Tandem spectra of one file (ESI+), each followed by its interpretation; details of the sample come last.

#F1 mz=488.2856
81.071: 31% [C6H9+]; 85.029: 97% [C4H5O2+]; 87.008: 33% [C3H3O3+]; 95.086: 51% [C7H11+]; 105.019: 100% [C3H5O4+]; 109.102: 47% [C8H13+]; 127.039: 71% [C6H7O3+]; 145.050: 31% [C6H9O4+]; 149.133: 34% [C11H17+]; 205.195: 46% [C15H25+]
Identity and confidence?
C24H42NO9+; most likely C24H38O9 as [M+NH4]+. No structure assigned. Confidence 0.99. Collision energy 27.5.

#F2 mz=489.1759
85.029: 8% [C4H5O2+]; 86.097: 8%; 131.049: 14% [C9H7O+]; 137.060: 100% [C8H9O2+]; 147.044: 28% [C9H7O2+]; 161.060: 27% [C10H9O2+]; 173.060: 11% [C11H9O2+]; 277.086: 10% [C18H13O3+]; 297.112: 23% [C18H17O4+]; 309.112: 8% [C19H17O4+]
Which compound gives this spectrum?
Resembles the [M+H-H2O]+ spectrum of Dehydrodiconiferyl alcohol 4-O-beta-D-glucopyranoside (COc1cc(C2Oc3c(OC)cc(C=CCO)cc3C2CO)ccc1OC1OC(CO)C(O)C(O)C1O, m/z 503.1912); the precursor differs by -CH2. 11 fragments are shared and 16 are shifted. Ion formula C25H29O10+. Treat the relationship as a lead only. Collision energy 27.5.

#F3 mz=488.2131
69.034: 13% [C4H5O+]; 81.034: 17% [C5H5O+]; 85.029: 57% [C4H5O2+]; 97.029: 40% [C5H5O2+]; 99.045: 43% [C5H7O2+]; 103.039: 66% [C4H7O3+]; 109.029: 22% [C6H5O2+]; 127.039: 100% [C6H7O3+]; 145.050: 60% [C6H9O4+]; 163.060: 34% [C6H11O5+]
What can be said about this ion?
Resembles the [M+NH4]+ spectrum of 2-(hydroxymethyl)-6-[[3,4,5-trihydroxy-6-(4-prop-2-enylphenoxy)oxan-2-yl]methoxy]oxane-3,4,5-triol (C=CCc1ccc(OC2OC(COC3OC(CO)C(O)C(O)C3O)C(O)C(O)C2O)cc1, m/z 476.2126); the precursor differs by +C. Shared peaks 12, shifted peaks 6. Formula C22H30O11, [M+NH4]+. The link is tentative. Collision energy 27.5.

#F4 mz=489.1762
85.029: 24% [C4H5O2+]; 137.060: 100% [C8H9O2+]; 147.044: 22% [C9H7O2+]; 161.060: 41% [C10H9O2+]; 163.075: 14%; 203.086: 13% [C16H11+]; 231.081: 19% [C17H11O+]; 277.086: 30% [C18H13O3+]; 297.112: 16% [C18H17O4+]; 309.112: 37% [C19H17O4+]
Which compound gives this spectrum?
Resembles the [M+H-H2O]+ spectrum of Dehydrodiconiferyl alcohol 4-O-beta-D-glucopyranoside (COc1cc(C2Oc3c(OC)cc(C=CCO)cc3C2CO)ccc1OC1OC(CO)C(O)C(O)C1O, m/z 503.1912); the precursor differs by -CH2. 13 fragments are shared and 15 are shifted. That gives C25H29O10+. The formula is firmer than the structure. Collision energy 27.5.

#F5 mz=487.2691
95.086: 15% [C7H11+]; 105.070: 10% [C8H9+]; 119.086: 19% [C9H11+]; 127.039: 12% [C6H7O3+]; 133.101: 10% [C10H13+]; 155.034: 25% [C7H7O4+]; 170.057: 100% [C8H10O4+•]; 172.952: 8%; 299.200: 11% [C20H27O2+]; 469.166: 10%
What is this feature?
Ion formula probably C28H39O7+. Confidence 0.89. Collision energy 27.5.

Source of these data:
Study organism: Solidago canadensis
Acquired on: Q Exactive
Study: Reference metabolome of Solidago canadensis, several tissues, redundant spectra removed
